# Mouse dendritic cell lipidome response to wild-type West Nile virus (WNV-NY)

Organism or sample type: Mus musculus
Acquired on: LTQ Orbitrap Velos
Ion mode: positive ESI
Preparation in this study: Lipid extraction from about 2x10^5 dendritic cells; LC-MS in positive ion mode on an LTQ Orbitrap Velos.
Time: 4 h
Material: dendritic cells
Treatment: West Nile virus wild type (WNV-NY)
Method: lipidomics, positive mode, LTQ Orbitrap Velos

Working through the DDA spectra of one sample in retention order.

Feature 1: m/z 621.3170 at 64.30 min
Ion at 621.316, int. 100 (C33H51O7P2+ (precursor)) | Ion at 509.190, int. 30 (C25H35O7P2+) | Ion at 271.209, int. 22 (C19H27O+) | Ion at 433.159, int. 20 (C19H31O7P2+) | Ion at 279.117, int. 18 (C15H20O3P+) | Ion at 335.180, int. 15 (C19H28O3P+) | Ion at 453.128, int. 12 (C21H27O7P2+) | Ion at 223.054, int. 11 (C11H12O3P+) | Ion at 215.145, int. 10 (C15H19O+) | Ion at 565.254, int. 5 (C29H43O7P2+)
C33H51O7P2+; most likely C33H50O7P2 as [M+H]+. No structure assigned. Confidence 0.96.
Candidates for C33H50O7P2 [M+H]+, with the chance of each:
  CC(C)(C)c1ccc(OP2OCC3(CO2)COP(=O)(Oc2ccc(C(C)(C)C)cc2C(C)(C)C)OC3)c(C(C)(C)C)c1 30%
  CC(C)(C)c1ccc(OP2(=O)OCC3(CO2)COP(=O)(c2ccc(C(C)(C)C)cc2C(C)(C)C)OC3)c(C(C)(C)C)c1 (in silico) 4%
  something else 66%

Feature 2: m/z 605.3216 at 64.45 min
Ion at 279.117, int. 100 (C15H20O3P+) | Ion at 271.208, int. 68 (C19H27O+) | Ion at 605.322, int. 67 (C33H51O6P2+ (precursor)) | Ion at 335.181, int. 60 (C19H28O3P+) | Ion at 215.145, int. 26 (C15H19O+) | Ion at 223.054, int. 22 (C11H12O3P+) | Ion at 297.128, int. 14 | Ion at 213.166, int. 13 (C16H21+) | Ion at 159.082, int. 12 (C11H11O+) | Ion at 243.177, int. 11 (C17H23O+)
[M+H]+ of C33H50O6P2: Bis (2,4-di-tert-butylphenyl) pentaerythritol diphosphite, CC(C)(C)c1ccc(OP2OCC3(CO2)COP(Oc2ccc(C(C)(C)C)cc2C(C)(C)C)OC3)c(C(C)(C)C)c1, or an isomer much like it. Confidence 0.91.
Candidates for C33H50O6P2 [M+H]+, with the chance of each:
  Bis (2,4-di-tert-butylphenyl) pentaerythritol diphosphite, CC(C)(C)c1ccc(OP2OCC3(CO2)COP(Oc2ccc(C(C)(C)C)cc2C(C)(C)C)OC3)c(C(C)(C)C)c1 41%
  something else 59%

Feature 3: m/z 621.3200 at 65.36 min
Ion at 621.316, int. 100 (C33H51O7P2+ (precursor)) | Ion at 509.190, int. 29 (C25H35O7P2+) | Ion at 335.180, int. 19 (C19H28O3P+) | Ion at 271.208, int. 16 (C19H27O+) | Ion at 279.117, int. 12 (C15H20O3P+) | Ion at 565.254, int. 9 (C29H43O7P2+) | Ion at 433.158, int. 8 (C19H31O7P2+) | Ion at 215.145, int. 7 (C15H19O+) | Ion at 453.127, int. 6 (C21H27O7P2+) | Ion at 223.054, int. 5 (C11H12O3P+)
C33H51O7P2+; most likely C33H50O7P2 as [M+H]+. No structure assigned. Class: Benzene and substituted derivatives. Confidence 0.96.
Candidates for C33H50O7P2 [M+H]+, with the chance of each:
  CC(C)(C)c1ccc(OP2OCC3(CO2)COP(=O)(Oc2ccc(C(C)(C)C)cc2C(C)(C)C)OC3)c(C(C)(C)C)c1 30%
  CC(C)(C)c1ccc(OP2(=O)OCC3(CO2)COP(=O)(c2ccc(C(C)(C)C)cc2C(C)(C)C)OC3)c(C(C)(C)C)c1 (in silico) 4%
  something else 66%

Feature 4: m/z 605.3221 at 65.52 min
Ion at 279.117, int. 100 (C15H20O3P+) | Ion at 605.321, int. 71 (C33H51O6P2+ (precursor)) | Ion at 271.208, int. 66 (C19H27O+) | Ion at 335.180, int. 59 (C19H28O3P+) | Ion at 215.145, int. 29 (C15H19O+) | Ion at 223.054, int. 24 (C11H12O3P+) | Ion at 297.128, int. 15 | Ion at 213.166, int. 14 (C16H21+) | Ion at 159.082, int. 11 (C11H11O+) | Ion at 243.177, int. 10 (C17H23O+)
[M+H]+ of C33H50O6P2: Bis (2,4-di-tert-butylphenyl) pentaerythritol diphosphite, CC(C)(C)c1ccc(OP2OCC3(CO2)COP(Oc2ccc(C(C)(C)C)cc2C(C)(C)C)OC3)c(C(C)(C)C)c1, or an isomer much like it. Confidence 0.91.
Candidates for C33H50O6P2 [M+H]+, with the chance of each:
  Bis (2,4-di-tert-butylphenyl) pentaerythritol diphosphite, CC(C)(C)c1ccc(OP2OCC3(CO2)COP(Oc2ccc(C(C)(C)C)cc2C(C)(C)C)OC3)c(C(C)(C)C)c1 41%
  something else 59%

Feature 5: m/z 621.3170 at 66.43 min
Ion at 621.316, int. 100 (C33H51O7P2+ (precursor)) | Ion at 509.190, int. 32 (C25H35O7P2+) | Ion at 433.158, int. 23 (C19H31O7P2+) | Ion at 271.208, int. 22 (C19H27O+) | Ion at 279.117, int. 19 (C15H20O3P+) | Ion at 335.180, int. 16 (C19H28O3P+) | Ion at 453.127, int. 12 (C21H27O7P2+) | Ion at 223.054, int. 11 (C11H12O3P+) | Ion at 215.145, int. 10 (C15H19O+) | Ion at 565.254, int. 5 (C29H43O7P2+)
C33H51O7P2+; most likely C33H50O7P2 as [M+H]+. No structure assigned. Class: Benzene and substituted derivatives. Confidence 0.96.
Candidates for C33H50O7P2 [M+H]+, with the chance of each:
  CC(C)(C)c1ccc(OP2OCC3(CO2)COP(=O)(Oc2ccc(C(C)(C)C)cc2C(C)(C)C)OC3)c(C(C)(C)C)c1 30%
  CC(C)(C)c1ccc(OP2(=O)OCC3(CO2)COP(=O)(c2ccc(C(C)(C)C)cc2C(C)(C)C)OC3)c(C(C)(C)C)c1 (in silico) 4%
  something else 66%

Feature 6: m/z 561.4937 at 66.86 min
Ion at 561.493, int. 100 (C36H65O4+ (precursor)) | Ion at 543.484, int. 11 (C36H63O3+) | Ion at 405.378, int. 7 (C27H49O2+) | Ion at 123.118, int. 6 (C9H15+) | Ion at 95.087, int. 6 (C7H11+) | Ion at 293.251, int. 6 (C19H33O2+) | Ion at 109.102, int. 5 (C8H13+) | Ion at 307.267, int. 5 (C20H35O2+) | Ion at 463.383, int. 5 (C29H51O4+) | Ion at 419.393, int. 5 (C28H51O2+)
Ion formula probably C36H65O4+. Class: Fatty Acyls. Confidence 0.69.

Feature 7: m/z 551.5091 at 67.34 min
Ion at 551.508, int. 100 (C35H67O4+ (precursor)) | Ion at 95.086, int. 34 (C7H11+) | Ion at 109.102, int. 26 (C8H13+) | Ion at 239.239, int. 23 (C16H31O+) | Ion at 123.118, int. 15 (C9H15+) | Ion at 97.102, int. 11 (C7H13+) | Ion at 137.134, int. 8 (C10H17+) | Ion at 111.118, int. 5 (C8H15+) | Ion at 221.229, int. 4 (C16H29+) | Ion at 151.150, int. 4 (C11H19+)
Composition C35H67O4+; not identified further. Confidence 1.00.

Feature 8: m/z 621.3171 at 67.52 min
Ion at 621.316, int. 100 (C33H51O7P2+ (precursor)) | Ion at 509.190, int. 31 (C25H35O7P2+) | Ion at 433.158, int. 22 (C19H31O7P2+) | Ion at 271.208, int. 21 (C19H27O+) | Ion at 279.117, int. 18 (C15H20O3P+) | Ion at 335.180, int. 17 (C19H28O3P+) | Ion at 453.128, int. 13 (C21H27O7P2+) | Ion at 223.054, int. 11 (C11H12O3P+) | Ion at 215.145, int. 10 (C15H19O+) | Ion at 565.253, int. 5 (C29H43O7P2+)
C33H51O7P2+; most likely C33H50O7P2 as [M+H]+. No structure assigned. Confidence 0.96.
Candidates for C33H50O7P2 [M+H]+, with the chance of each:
  CC(C)(C)c1ccc(OP2OCC3(CO2)COP(=O)(Oc2ccc(C(C)(C)C)cc2C(C)(C)C)OC3)c(C(C)(C)C)c1 30%
  CC(C)(C)c1ccc(OP2(=O)OCC3(CO2)COP(=O)(c2ccc(C(C)(C)C)cc2C(C)(C)C)OC3)c(C(C)(C)C)c1 (in silico) 4%
  something else 66%

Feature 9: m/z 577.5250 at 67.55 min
Ion at 577.525, int. 100 (C37H69O4+ (precursor)) | Ion at 95.087, int. 33 (C7H11+) | Ion at 109.102, int. 26 (C8H13+) | Ion at 97.102, int. 18 (C7H13+) | Ion at 265.255, int. 16 (C18H33O+) | Ion at 135.118, int. 14 (C10H15+) | Ion at 123.118, int. 13 (C9H15+) | Ion at 121.102, int. 13 (C9H13+) | Ion at 239.239, int. 13 (C16H31O+) | Ion at 247.244, int. 8 (C18H31+)
Composition C37H69O4+; not identified further. Class: Glycerolipids. Confidence 1.00.

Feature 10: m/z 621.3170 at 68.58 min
Ion at 621.316, int. 100 (C33H51O7P2+ (precursor)) | Ion at 509.190, int. 33 (C25H35O7P2+) | Ion at 433.158, int. 22 (C19H31O7P2+) | Ion at 271.208, int. 22 (C19H27O+) | Ion at 279.117, int. 20 (C15H20O3P+) | Ion at 335.180, int. 16 (C19H28O3P+) | Ion at 453.127, int. 13 (C21H27O7P2+) | Ion at 223.054, int. 12 (C11H12O3P+) | Ion at 215.145, int. 11 (C15H19O+) | Ion at 565.253, int. 5 (C29H43O7P2+)
C33H51O7P2+; most likely C33H50O7P2 as [M+H]+. No structure assigned. Confidence 0.96.
Candidates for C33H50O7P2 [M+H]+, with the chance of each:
  CC(C)(C)c1ccc(OP2OCC3(CO2)COP(=O)(Oc2ccc(C(C)(C)C)cc2C(C)(C)C)OC3)c(C(C)(C)C)c1 30%
  CC(C)(C)c1ccc(OP2(=O)OCC3(CO2)COP(=O)(c2ccc(C(C)(C)C)cc2C(C)(C)C)OC3)c(C(C)(C)C)c1 (in silico) 4%
  something else 66%

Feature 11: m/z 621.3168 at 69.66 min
Ion at 621.316, int. 100 (C33H51O7P2+ (precursor)) | Ion at 509.190, int. 37 (C25H35O7P2+) | Ion at 433.158, int. 23 (C19H31O7P2+) | Ion at 271.208, int. 22 (C19H27O+) | Ion at 279.117, int. 21 (C15H20O3P+) | Ion at 335.180, int. 16 (C19H28O3P+) | Ion at 453.127, int. 14 (C21H27O7P2+) | Ion at 223.054, int. 13 (C11H12O3P+) | Ion at 215.145, int. 11 (C15H19O+) | Ion at 565.254, int. 6 (C29H43O7P2+)
C33H51O7P2+; most likely C33H50O7P2 as [M+H]+. No structure assigned. Class: Benzene and substituted derivatives. Confidence 0.96.
Candidates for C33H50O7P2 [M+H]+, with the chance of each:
  CC(C)(C)c1ccc(OP2OCC3(CO2)COP(=O)(Oc2ccc(C(C)(C)C)cc2C(C)(C)C)OC3)c(C(C)(C)C)c1 30%
  CC(C)(C)c1ccc(OP2(=O)OCC3(CO2)COP(=O)(c2ccc(C(C)(C)C)cc2C(C)(C)C)OC3)c(C(C)(C)C)c1 (in silico) 4%
  something else 66%

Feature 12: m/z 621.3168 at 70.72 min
Ion at 621.316, int. 100 (C33H51O7P2+ (precursor)) | Ion at 509.190, int. 35 (C25H35O7P2+) | Ion at 433.158, int. 22 (C19H31O7P2+) | Ion at 271.208, int. 22 (C19H27O+) | Ion at 279.117, int. 20 (C15H20O3P+) | Ion at 335.180, int. 17 (C19H28O3P+) | Ion at 453.127, int. 13 (C21H27O7P2+) | Ion at 223.054, int. 12 (C11H12O3P+) | Ion at 215.145, int. 11 (C15H19O+) | Ion at 565.253, int. 5 (C29H43O7P2+)
C33H51O7P2+; most likely C33H50O7P2 as [M+H]+. No structure assigned. Confidence 0.96.
Candidates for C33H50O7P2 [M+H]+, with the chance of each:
  CC(C)(C)c1ccc(OP2OCC3(CO2)COP(=O)(Oc2ccc(C(C)(C)C)cc2C(C)(C)C)OC3)c(C(C)(C)C)c1 30%
  CC(C)(C)c1ccc(OP2(=O)OCC3(CO2)COP(=O)(c2ccc(C(C)(C)C)cc2C(C)(C)C)OC3)c(C(C)(C)C)c1 (in silico) 4%
  something else 66%

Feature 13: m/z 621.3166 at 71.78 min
Ion at 621.316, int. 100 (C33H51O7P2+ (precursor)) | Ion at 509.190, int. 35 (C25H35O7P2+) | Ion at 433.158, int. 22 (C19H31O7P2+) | Ion at 271.208, int. 21 (C19H27O+) | Ion at 279.117, int. 19 (C15H20O3P+) | Ion at 335.180, int. 17 (C19H28O3P+) | Ion at 453.127, int. 14 (C21H27O7P2+) | Ion at 223.054, int. 11 (C11H12O3P+) | Ion at 215.145, int. 10 (C15H19O+) | Ion at 565.253, int. 6 (C29H43O7P2+)
C33H51O7P2+; most likely C33H50O7P2 as [M+H]+. No structure assigned. Class: Benzene and substituted derivatives. Confidence 0.96.
Candidates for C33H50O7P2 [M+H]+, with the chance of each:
  CC(C)(C)c1ccc(OP2OCC3(CO2)COP(=O)(Oc2ccc(C(C)(C)C)cc2C(C)(C)C)OC3)c(C(C)(C)C)c1 30%
  CC(C)(C)c1ccc(OP2(=O)OCC3(CO2)COP(=O)(c2ccc(C(C)(C)C)cc2C(C)(C)C)OC3)c(C(C)(C)C)c1 (in silico) 4%
  something else 66%

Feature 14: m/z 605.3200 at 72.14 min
Ion at 605.321, int. 100 (C33H51O6P2+ (precursor)) | Ion at 335.180, int. 53 (C19H28O3P+) | Ion at 279.117, int. 47 (C15H20O3P+) | Ion at 271.208, int. 39 (C19H27O+) | Ion at 215.145, int. 12 (C15H19O+) | Ion at 223.053, int. 8 (C11H12O3P+) | Ion at 97.102, int. 8 | Ion at 109.102, int. 7 | Ion at 297.128, int. 6 | Ion at 243.176, int. 6 (C17H23O+)
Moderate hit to Bis (2,4-di-tert-butylphenyl) pentaerythritol diphosphite, CC(C)(C)c1ccc(OP2OCC3(CO2)COP(Oc2ccc(C(C)(C)C)cc2C(C)(C)C)OC3)c(C(C)(C)C)c1; C33H50O6P2 as [M+H]+. The formula is firmer than the structure.

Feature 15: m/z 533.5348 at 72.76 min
Ion at 97.102, int. 100 (C7H13+) | Ion at 219.213, int. 77 (C16H27+) | Ion at 111.118, int. 56 (C8H15+) | Ion at 237.224, int. 55 (C16H29O+) | Ion at 135.118, int. 52 (C10H15+) | Ion at 149.134, int. 50 (C11H17+) | Ion at 515.524, int. 49 (C36H67O+) | Ion at 95.087, int. 47 (C7H11+) | Ion at 109.102, int. 41 (C8H13+) | Ion at 121.102, int. 39 (C9H13+)
Ion formula probably C36H69O2+. Another ion of the same compound would help confirm this. Confidence 0.67.

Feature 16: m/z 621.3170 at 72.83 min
Ion at 621.316, int. 100 (C33H51O7P2+ (precursor)) | Ion at 509.190, int. 36 (C25H35O7P2+) | Ion at 271.208, int. 24 (C19H27O+) | Ion at 433.159, int. 22 (C19H31O7P2+) | Ion at 279.117, int. 19 (C15H20O3P+) | Ion at 335.180, int. 16 (C19H28O3P+) | Ion at 453.127, int. 13 (C21H27O7P2+) | Ion at 223.054, int. 11 (C11H12O3P+) | Ion at 215.145, int. 11 (C15H19O+) | Ion at 427.068, int. 6
C33H51O7P2+; most likely C33H50O7P2 as [M+H]+. No structure assigned. Confidence 0.96.
Candidates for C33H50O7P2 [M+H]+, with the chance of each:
  CC(C)(C)c1ccc(OP2OCC3(CO2)COP(=O)(Oc2ccc(C(C)(C)C)cc2C(C)(C)C)OC3)c(C(C)(C)C)c1 30%
  CC(C)(C)c1ccc(OP2(=O)OCC3(CO2)COP(=O)(c2ccc(C(C)(C)C)cc2C(C)(C)C)OC3)c(C(C)(C)C)c1 (in silico) 4%
  something else 66%

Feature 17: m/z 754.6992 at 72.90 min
Ion at 509.461, int. 100 (C32H61O4+) | Ion at 495.445, int. 78 (C31H59O4+) | Ion at 481.429, int. 58 (C30H57O4+) | Ion at 537.493, int. 33 (C34H65O4+) | Ion at 523.478, int. 30 (C33H63O4+) | Ion at 95.087, int. 26 (C7H11+) | Ion at 109.102, int. 22 (C8H13+) | Ion at 211.207, int. 14 (C14H27O+) | Ion at 123.118, int. 10 (C9H15+) | Ion at 111.118, int. 8 (C8H15+)
Level 3: TG 43:0 | C46H88O6 | [M+NH4]+. Sum composition; the individual chains are not resolved.

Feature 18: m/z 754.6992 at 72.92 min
Ion at 509.473, int. 100 | Ion at 495.443, int. 66 (C31H59O4+) | Ion at 481.427, int. 45 | Ion at 523.474, int. 29 | Ion at 537.484, int. 28 | Ion at 736.684, int. 7 | Ion at 551.548, int. 5 (C36H71O3+) | Ion at 467.428, int. 5 | Ion at 453.453, int. 3 | Ion at 510.464, int. 2
Level 3: TG 43:0 | C46H88O6 | [M+NH4]+.

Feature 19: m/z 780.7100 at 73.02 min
Ion at 509.462, int. 100 (C32H61O4+) | Ion at 535.477, int. 64 (C34H63O4+) | Ion at 521.460, int. 63 (C33H61O4+) | Ion at 507.445, int. 47 (C32H59O4+) | Ion at 95.086, int. 26 (C7H11+) | Ion at 523.477, int. 23 (C33H63O4+) | Ion at 109.102, int. 23 (C8H13+) | Ion at 537.493, int. 22 (C34H65O4+) | Ion at 549.491, int. 18 (C35H65O4+) | Ion at 123.118, int. 17 (C9H15+)
Level 3: TG 45:1 | C48H90O6 | [M+NH4]+.

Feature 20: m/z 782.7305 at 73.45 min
Ion at 509.462, int. 100 (C32H61O4+) | Ion at 523.477, int. 88 (C33H63O4+) | Ion at 537.492, int. 72 (C34H65O4+) | Ion at 95.087, int. 25 (C7H11+) | Ion at 109.102, int. 24 (C8H13+) | Ion at 551.509, int. 18 (C35H67O4+) | Ion at 495.445, int. 17 (C31H59O4+) | Ion at 123.118, int. 15 (C9H15+) | Ion at 239.239, int. 12 (C16H31O+) | Ion at 97.102, int. 10 (C7H13+)
Level 3: TG 45:0 | C48H92O6 | [M+NH4]+. Only the total of carbons and double bonds is known.

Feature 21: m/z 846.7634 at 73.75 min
Ion at 575.509, int. 100 (C37H67O4+) | Ion at 547.477, int. 38 (C35H63O4+) | Ion at 549.493, int. 34 (C35H65O4+) | Ion at 121.102, int. 33 (C9H13+) | Ion at 612.280, int. 30 | Ion at 135.118, int. 26 (C10H15+) | Ion at 311.261, int. 25 (C19H35O3+) | Ion at 95.087, int. 21 (C7H11+) | Ion at 339.292, int. 21 (C21H39O3+) | Ion at 237.223, int. 18 (C16H29O+)
Lipid: TG 50:3 (C53H96O6, [M+NH4]+).

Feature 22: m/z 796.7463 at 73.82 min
Ion at 523.477, int. 100 (C33H63O4+) | Ion at 537.492, int. 74 (C34H65O4+) | Ion at 551.508, int. 46 (C35H67O4+) | Ion at 509.461, int. 20 (C32H61O4+) | Ion at 95.086, int. 19 (C7H11+) | Ion at 109.102, int. 17 (C8H13+) | Ion at 239.239, int. 12 (C16H31O+) | Ion at 123.118, int. 11 (C9H15+) | Ion at 225.223, int. 7 (C15H29O+) | Ion at 565.524, int. 7 (C36H69O4+)
[M+NH4]+ of TG 46:0, C49H94O6 (rule-based lipid annotation).

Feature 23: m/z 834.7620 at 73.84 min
Ion at 563.508, int. 100 (C36H67O4+) | Ion at 535.477, int. 49 (C34H63O4+) | Ion at 549.493, int. 40 (C35H65O4+) | Ion at 561.492, int. 33 (C36H65O4+) | Ion at 575.509, int. 31 (C37H67O4+) | Ion at 95.086, int. 26 (C7H11+) | Ion at 121.102, int. 24 (C9H13+) | Ion at 135.118, int. 20 (C10H15+) | Ion at 109.102, int. 19 (C8H13+) | Ion at 577.523, int. 16 (C37H69O4+)
Lipid: TG 49:2 (C52H96O6, [M+NH4]+).

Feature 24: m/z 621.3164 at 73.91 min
Ion at 621.316, int. 100 (C33H51O7P2+ (precursor)) | Ion at 509.190, int. 36 (C25H35O7P2+) | Ion at 271.208, int. 24 (C19H27O+) | Ion at 433.158, int. 21 (C19H31O7P2+) | Ion at 279.117, int. 21 (C15H20O3P+) | Ion at 335.180, int. 19 (C19H28O3P+) | Ion at 453.127, int. 14 (C21H27O7P2+) | Ion at 223.054, int. 12 (C11H12O3P+) | Ion at 215.145, int. 12 (C15H19O+) | Ion at 427.068, int. 6
C33H51O7P2+; most likely C33H50O7P2 as [M+H]+. No structure assigned. Class: Benzene and substituted derivatives. Confidence 0.96.
Candidates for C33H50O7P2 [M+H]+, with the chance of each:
  CC(C)(C)c1ccc(OP2OCC3(CO2)COP(=O)(Oc2ccc(C(C)(C)C)cc2C(C)(C)C)OC3)c(C(C)(C)C)c1 30%
  CC(C)(C)c1ccc(OP2(=O)OCC3(CO2)COP(=O)(c2ccc(C(C)(C)C)cc2C(C)(C)C)OC3)c(C(C)(C)C)c1 (in silico) 4%
  something else 66%

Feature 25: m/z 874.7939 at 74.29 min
Ion at 575.533, int. 100 | Ion at 603.550, int. 86 | Ion at 601.569, int. 62 | Ion at 577.527, int. 59 (C37H69O4+) | Ion at 857.842, int. 41 | Ion at 839.901, int. 10 | Ion at 549.475, int. 8 | Ion at 589.612, int. 7 | Ion at 857.137, int. 6 | Ion at 573.627, int. 5
Composition C55H104NO6+; not identified further. Class: Glycerolipids. Confidence 1.00.

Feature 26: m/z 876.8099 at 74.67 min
Ion at 577.524, int. 100 (C37H69O4+) | Ion at 603.540, int. 50 (C39H71O4+) | Ion at 265.255, int. 16 (C18H33O+) | Ion at 95.087, int. 13 (C7H11+) | Ion at 109.102, int. 11 (C8H13+) | Ion at 575.509, int. 8 (C37H67O4+) | Ion at 97.102, int. 7 (C7H13+) | Ion at 605.556, int. 7 (C39H73O4+) | Ion at 135.118, int. 7 (C10H15+) | Ion at 239.240, int. 7 (C16H31O+)
Lipid: TG 52:2 (C55H102O6, [M+NH4]+).

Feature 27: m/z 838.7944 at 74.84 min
Ion at 565.524, int. 100 (C36H69O4+) | Ion at 551.508, int. 50 (C35H67O4+) | Ion at 537.492, int. 27 (C34H65O4+) | Ion at 579.540, int. 26 (C37H71O4+) | Ion at 95.086, int. 14 (C7H11+) | Ion at 239.239, int. 13 (C16H31O+) | Ion at 109.102, int. 11 (C8H13+) | Ion at 123.118, int. 8 (C9H15+) | Ion at 593.556, int. 8 (C38H73O4+) | Ion at 97.102, int. 6 (C7H13+)
[M+NH4]+ of TG 49:0, C52H100O6 (rule-based lipid annotation).

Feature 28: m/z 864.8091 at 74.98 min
Ion at 289.088, int. 100 | Ion at 591.538, int. 99 (C38H71O4+) | Ion at 565.525, int. 85 (C36H69O4+) | Ion at 577.525, int. 70 (C37H69O4+) | Ion at 563.510, int. 41 (C36H67O4+) | Ion at 605.554, int. 35 (C39H73O4+) | Ion at 593.554, int. 32 (C38H73O4+) | Ion at 109.102, int. 24 (C8H13+) | Ion at 95.086, int. 23 (C7H11+) | Ion at 97.102, int. 22 (C7H13+)
Lipid: TG 51:1 (C54H102O6, [M+NH4]+).

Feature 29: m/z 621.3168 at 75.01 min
Ion at 621.316, int. 100 (C33H51O7P2+ (precursor)) | Ion at 509.190, int. 35 (C25H35O7P2+) | Ion at 271.208, int. 24 (C19H27O+) | Ion at 433.159, int. 21 (C19H31O7P2+) | Ion at 279.117, int. 18 (C15H20O3P+) | Ion at 335.181, int. 16 (C19H28O3P+) | Ion at 453.128, int. 14 (C21H27O7P2+) | Ion at 215.145, int. 11 (C15H19O+) | Ion at 223.054, int. 11 (C11H12O3P+) | Ion at 565.254, int. 5 (C29H43O7P2+)
C33H51O7P2+; most likely C33H50O7P2 as [M+H]+. No structure assigned. Class: Benzene and substituted derivatives. Confidence 0.96.
Candidates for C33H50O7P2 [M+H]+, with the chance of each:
  CC(C)(C)c1ccc(OP2OCC3(CO2)COP(=O)(Oc2ccc(C(C)(C)C)cc2C(C)(C)C)OC3)c(C(C)(C)C)c1 30%
  CC(C)(C)c1ccc(OP2(=O)OCC3(CO2)COP(=O)(c2ccc(C(C)(C)C)cc2C(C)(C)C)OC3)c(C(C)(C)C)c1 (in silico) 4%
  something else 66%

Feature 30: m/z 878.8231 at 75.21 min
Ion at 579.540, int. 100 (C37H71O4+) | Ion at 605.556, int. 97 (C39H73O4+) | Ion at 577.524, int. 90 (C37H69O4+) | Ion at 95.086, int. 26 (C7H11+) | Ion at 109.102, int. 16 (C8H13+) | Ion at 265.255, int. 16 (C18H33O+) | Ion at 97.102, int. 15 (C7H13+) | Ion at 607.570, int. 12 (C39H75O4+) | Ion at 123.118, int. 11 (C9H15+) | Ion at 239.238, int. 10 (C16H31O+)
Lipid: TG 52:1 (C55H104O6, [M+NH4]+).

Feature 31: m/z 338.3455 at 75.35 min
Ion at 338.345, int. 100 (C22H44NO+ (precursor)) | Ion at 321.318, int. 33 (C22H41O+) | Ion at 97.102, int. 31 (C7H13+) | Ion at 303.308, int. 31 (C22H39+) | Ion at 114.093, int. 21 (C6H12NO+) | Ion at 111.118, int. 20 (C8H15+) | Ion at 135.118, int. 19 (C10H15+) | Ion at 95.087, int. 17 (C7H11+) | Ion at 149.134, int. 15 (C11H17+) | Ion at 109.102, int. 15 (C8H13+)
C22H44NO+; most likely C22H43NO as [M+H]+. No structure assigned. Confidence 0.97.

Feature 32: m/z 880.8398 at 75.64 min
Ion at 579.540, int. 100 (C37H71O4+) | Ion at 607.571, int. 69 (C39H75O4+) | Ion at 95.086, int. 14 (C7H11+) | Ion at 551.508, int. 10 (C35H67O4+) | Ion at 635.602, int. 9 (C41H79O4+) | Ion at 109.102, int. 9 (C8H13+) | Ion at 239.239, int. 8 (C16H31O+) | Ion at 123.118, int. 8 (C9H15+) | Ion at 621.588, int. 7 (C40H77O4+) | Ion at 97.102, int. 7 (C7H13+)
Lipid: TG 52:0 (C55H106O6, [M+NH4]+).

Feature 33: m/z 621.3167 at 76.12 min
Ion at 621.316, int. 100 (C33H51O7P2+ (precursor)) | Ion at 509.190, int. 37 (C25H35O7P2+) | Ion at 271.208, int. 24 (C19H27O+) | Ion at 433.158, int. 22 (C19H31O7P2+) | Ion at 279.117, int. 21 (C15H20O3P+) | Ion at 335.180, int. 18 (C19H28O3P+) | Ion at 453.127, int. 13 (C21H27O7P2+) | Ion at 223.054, int. 12 (C11H12O3P+) | Ion at 215.145, int. 11 (C15H19O+) | Ion at 565.254, int. 6 (C29H43O7P2+)
C33H51O7P2+; most likely C33H50O7P2 as [M+H]+. No structure assigned. Confidence 0.96.
Candidates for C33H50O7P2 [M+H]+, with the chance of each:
  CC(C)(C)c1ccc(OP2OCC3(CO2)COP(=O)(Oc2ccc(C(C)(C)C)cc2C(C)(C)C)OC3)c(C(C)(C)C)c1 30%
  CC(C)(C)c1ccc(OP2(=O)OCC3(CO2)COP(=O)(c2ccc(C(C)(C)C)cc2C(C)(C)C)OC3)c(C(C)(C)C)c1 (in silico) 4%
  something else 66%

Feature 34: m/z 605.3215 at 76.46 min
Ion at 279.117, int. 100 (C15H20O3P+) | Ion at 271.208, int. 81 (C19H27O+) | Ion at 335.180, int. 58 (C19H28O3P+) | Ion at 605.321, int. 49 (C33H51O6P2+ (precursor)) | Ion at 215.145, int. 36 (C15H19O+) | Ion at 223.054, int. 19 (C11H12O3P+) | Ion at 159.082, int. 15 (C11H11O+) | Ion at 297.127, int. 15 | Ion at 213.165, int. 14 (C16H21+) | Ion at 243.177, int. 12 (C17H23O+)
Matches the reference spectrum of Bis (2,4-di-tert-butylphenyl) pentaerythritol diphosphite. Formula C33H50O6P2, ion [M+H]+, structure CC(C)(C)c1ccc(OP2OCC3(CO2)COP(Oc2ccc(C(C)(C)C)cc2C(C)(C)C)OC3)c(C(C)(C)C)c1.

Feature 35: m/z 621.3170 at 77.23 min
Ion at 621.316, int. 100 (C33H51O7P2+ (precursor)) | Ion at 509.190, int. 38 (C25H35O7P2+) | Ion at 271.208, int. 25 (C19H27O+) | Ion at 433.159, int. 22 (C19H31O7P2+) | Ion at 279.117, int. 21 (C15H20O3P+) | Ion at 335.180, int. 19 (C19H28O3P+) | Ion at 453.128, int. 15 (C21H27O7P2+) | Ion at 215.145, int. 13 (C15H19O+) | Ion at 223.054, int. 13 (C11H12O3P+) | Ion at 427.068, int. 6
C33H51O7P2+; most likely C33H50O7P2 as [M+H]+. No structure assigned. Class: Benzene and substituted derivatives. Confidence 0.96.
Candidates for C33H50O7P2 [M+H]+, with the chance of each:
  CC(C)(C)c1ccc(OP2OCC3(CO2)COP(=O)(Oc2ccc(C(C)(C)C)cc2C(C)(C)C)OC3)c(C(C)(C)C)c1 30%
  CC(C)(C)c1ccc(OP2(=O)OCC3(CO2)COP(=O)(c2ccc(C(C)(C)C)cc2C(C)(C)C)OC3)c(C(C)(C)C)c1 (in silico) 4%
  something else 66%

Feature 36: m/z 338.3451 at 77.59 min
Ion at 338.345, int. 100 (C22H44NO+ (precursor)) | Ion at 97.102, int. 58 (C7H13+) | Ion at 303.307, int. 40 (C22H39+) | Ion at 114.092, int. 40 (C6H12NO+) | Ion at 111.118, int. 39 (C8H15+) | Ion at 321.318, int. 36 (C22H41O+) | Ion at 135.118, int. 34 (C10H15+) | Ion at 95.086, int. 32 (C7H11+) | Ion at 109.102, int. 32 (C8H13+) | Ion at 149.134, int. 27 (C11H17+)
Lipid FA 22:1 amide (C22H43NO, [M+H]+); chains and positions are not fixed. Confidence 0.98.

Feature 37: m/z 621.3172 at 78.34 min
Ion at 621.316, int. 100 (C33H51O7P2+ (precursor)) | Ion at 509.190, int. 40 (C25H35O7P2+) | Ion at 271.208, int. 24 (C19H27O+) | Ion at 433.158, int. 24 (C19H31O7P2+) | Ion at 279.117, int. 23 (C15H20O3P+) | Ion at 335.180, int. 20 (C19H28O3P+) | Ion at 453.127, int. 16 (C21H27O7P2+) | Ion at 223.054, int. 14 (C11H12O3P+) | Ion at 215.145, int. 12 (C15H19O+) | Ion at 427.068, int. 9
C33H51O7P2+; most likely C33H50O7P2 as [M+H]+. No structure assigned. Confidence 0.96.
Candidates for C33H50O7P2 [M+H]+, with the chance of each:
  CC(C)(C)c1ccc(OP2OCC3(CO2)COP(=O)(Oc2ccc(C(C)(C)C)cc2C(C)(C)C)OC3)c(C(C)(C)C)c1 30%
  CC(C)(C)c1ccc(OP2(=O)OCC3(CO2)COP(=O)(c2ccc(C(C)(C)C)cc2C(C)(C)C)OC3)c(C(C)(C)C)c1 (in silico) 4%
  something else 66%

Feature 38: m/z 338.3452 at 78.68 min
Ion at 338.345, int. 100 (C22H44NO+ (precursor)) | Ion at 321.318, int. 29 (C22H41O+) | Ion at 303.308, int. 26 (C22H39+) | Ion at 97.102, int. 16 (C7H13+) | Ion at 111.118, int. 13 (C8H15+) | Ion at 114.093, int. 12 (C6H12NO+) | Ion at 135.118, int. 11 (C10H15+) | Ion at 128.108, int. 10 (C7H14NO+) | Ion at 109.102, int. 9 (C8H13+) | Ion at 95.087, int. 9 (C7H11+)
C22H44NO+; most likely C22H43NO as [M+H]+. No structure assigned. Confidence 0.98.
